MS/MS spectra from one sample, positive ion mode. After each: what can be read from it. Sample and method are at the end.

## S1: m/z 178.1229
m=91.055;h=51 C7H7+ (C4H9NO lost)
m=121.063;h=5
m=129.145;h=13
m=136.074;h=12
m=138.969;h=11
m=178.124;h=100 C11H16NO+ (precursor)
What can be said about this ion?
Ion formula C11H16NO+; adduct and structure open. Likely class: Benzene and substituted derivatives. tR 12.2 min.

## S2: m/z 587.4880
m=85.102;h=1
m=95.085;h=1
m=109.103;h=1
m=199.169;h=13 C12H23O2+
m=227.200;h=100 C14H27O2+
m=228.205;h=13
m=229.209;h=1
m=255.232;h=100 C16H31O2+
m=256.235;h=14
m=283.263;h=9 C18H35O2+
m=311.296;h=1
Best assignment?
Tentative composition C34H67O7+. tR 8.9 min.

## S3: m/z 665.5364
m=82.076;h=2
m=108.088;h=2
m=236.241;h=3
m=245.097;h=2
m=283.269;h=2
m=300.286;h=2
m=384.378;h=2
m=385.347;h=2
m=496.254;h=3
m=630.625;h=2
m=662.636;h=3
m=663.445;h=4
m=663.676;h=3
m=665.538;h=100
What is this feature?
Not annotated. tR 9.9 min.

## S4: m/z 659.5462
m=95.086;h=2
m=199.170;h=1
m=227.200;h=100 C14H27O2+
m=228.203;h=13
m=229.207;h=2
m=255.233;h=60 C16H31O2+
m=256.235;h=8
m=283.210;h=1
m=283.264;h=94 C18H35O2+
m=284.267;h=15
m=285.267;h=1
m=311.295;h=8 C20H39O2+
m=312.301;h=1
m=657.458;h=1
Which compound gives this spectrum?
Ion formula C38H75O8+; adduct and structure open. Another ion of the same compound would help confirm this. tR 9.3 min.

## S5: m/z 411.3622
m=81.069;h=8 C6H9+
m=83.086;h=38 C6H11+
m=84.094;h=3
m=97.064;h=12 C6H9O+
m=97.101;h=6 C7H13+
m=107.086;h=3 C8H11+
m=109.066;h=16
m=139.148;h=6 C10H19+
m=201.164;h=3 C15H21+
m=229.197;h=3
m=271.202;h=4
m=285.259;h=3
m=409.357;h=3
m=411.362;h=100 C29H47O+ (precursor)
Annotation?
Likely formula C29H46O ([M+H]+, ion C29H47O+). Likely class: Steroids and steroid derivatives. tR 9.1 min.
Structure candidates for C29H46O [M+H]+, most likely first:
Stigmasta-4,22-dien-3-one, CCC(C=CC(C)C1CCC2C3CCC4=CC(=O)CCC4(C)C3CCC12C)C(C)C, p=49%
C=C(C)C(C)(C)CCC(C)C1CCC2C3CCC4=CC(=O)CCC4(C)C3CCC12C, p=4%
CCC(=CCC(C)C)C(C)C1CCC2C3CCC4=CC(=O)CCC4(C)C3CCC12C, p=4%
none of these, p=43%

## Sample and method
Species: Homo sapiens
Mass spectrometer: maXis
This injection: method: maXis QTOF LC-MS
Title: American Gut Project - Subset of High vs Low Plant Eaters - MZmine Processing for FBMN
